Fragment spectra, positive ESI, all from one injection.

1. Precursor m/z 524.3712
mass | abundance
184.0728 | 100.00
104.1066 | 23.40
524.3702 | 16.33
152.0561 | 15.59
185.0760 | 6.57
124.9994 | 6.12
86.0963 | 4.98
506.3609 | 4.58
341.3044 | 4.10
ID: Fragments are those of a lysophosphatidylcholine. Mass fits LPC 18:0, C26H54NO7P, as [M+H]+. Retention 7.7 min.

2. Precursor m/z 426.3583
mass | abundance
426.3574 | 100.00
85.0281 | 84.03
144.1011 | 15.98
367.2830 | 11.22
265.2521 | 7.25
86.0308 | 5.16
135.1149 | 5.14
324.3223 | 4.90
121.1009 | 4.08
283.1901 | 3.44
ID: Fragments are those of a acylcarnitine. Mass fits CAR 18:1, C25H47NO4, as [M+H]+. The chain is known only by its carbons and double bonds. Retention 7.7 min.

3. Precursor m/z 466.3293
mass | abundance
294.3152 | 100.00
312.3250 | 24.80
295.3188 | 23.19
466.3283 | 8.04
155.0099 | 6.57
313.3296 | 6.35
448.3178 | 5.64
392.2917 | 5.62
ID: Fragments: 312.3250 C20H42NO+, 294.3152 C20H40N+, 155.0099 C3H8O5P+. C23H49NO6P+; most likely C23H48NO6P as [M+H]+. No structure assigned. Retention 7.7 min.
Possible structures for C23H48NO6P [M+H]+ (probability): CCCCCCCCC=CCCCCCCCCNCCOP(=O)(O)OCC(O)CO (in silico): 9%; something else: 91%

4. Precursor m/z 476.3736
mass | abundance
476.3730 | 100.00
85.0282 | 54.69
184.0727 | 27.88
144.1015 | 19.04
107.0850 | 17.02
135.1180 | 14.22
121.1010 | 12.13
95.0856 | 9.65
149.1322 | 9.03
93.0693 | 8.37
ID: Lipid: CAR 22:4 (C29H49NO4, [M+H]+). Retention 7.7 min.

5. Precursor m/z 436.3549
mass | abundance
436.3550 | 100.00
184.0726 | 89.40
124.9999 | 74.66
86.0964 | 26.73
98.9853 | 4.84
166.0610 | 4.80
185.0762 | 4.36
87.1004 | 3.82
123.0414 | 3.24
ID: Main product ions: 124.9999 C2H6O4P+, 86.0964 C5H12N+. C23H51NO4P+; most likely C23H50NO4P as [M+H]+. No structure assigned. Retention 7.8 min.
Possible structures for C23H50NO4P [M+H]+ (probability): 2-[hydroxy(octadecoxy)phosphoryl]oxyethyl-trimethylazanium, CCCCCCCCCCCCCCCCCCOP(=O)([O-])OCC[N+](C)(C)C: 46%; something else: 54%

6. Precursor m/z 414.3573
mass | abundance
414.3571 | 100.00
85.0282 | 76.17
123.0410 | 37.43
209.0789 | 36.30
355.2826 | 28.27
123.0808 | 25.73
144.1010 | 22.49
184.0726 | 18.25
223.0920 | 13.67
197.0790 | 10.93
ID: acylcarnitine; CAR 17:0; C24H47NO4; [M+H]+. Retention 7.9 min.

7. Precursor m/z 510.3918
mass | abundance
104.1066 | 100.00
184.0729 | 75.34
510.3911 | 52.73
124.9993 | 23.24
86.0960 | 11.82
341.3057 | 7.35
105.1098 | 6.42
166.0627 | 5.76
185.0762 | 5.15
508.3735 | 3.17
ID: C26H56NO6P, seen as [M+H]+: LPC O-18:0. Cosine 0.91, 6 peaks. Retention 7.9 min.

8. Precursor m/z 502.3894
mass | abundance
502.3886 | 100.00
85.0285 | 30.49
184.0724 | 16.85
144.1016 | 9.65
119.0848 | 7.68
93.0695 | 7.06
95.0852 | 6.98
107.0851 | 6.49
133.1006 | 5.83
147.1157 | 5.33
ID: acylcarnitine; CAR 24:5; C31H51NO4; [M+H]+. The chain is known only by its carbons and double bonds. Retention 7.9 min.

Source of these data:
Organism listed for the study: Homo sapiens
MS platform: maXis
Method: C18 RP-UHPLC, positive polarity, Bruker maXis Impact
Material: anchovies
Extract: ethanol
Project: CIAO C18-LC-MS/MS Positive Polarity
MassIVE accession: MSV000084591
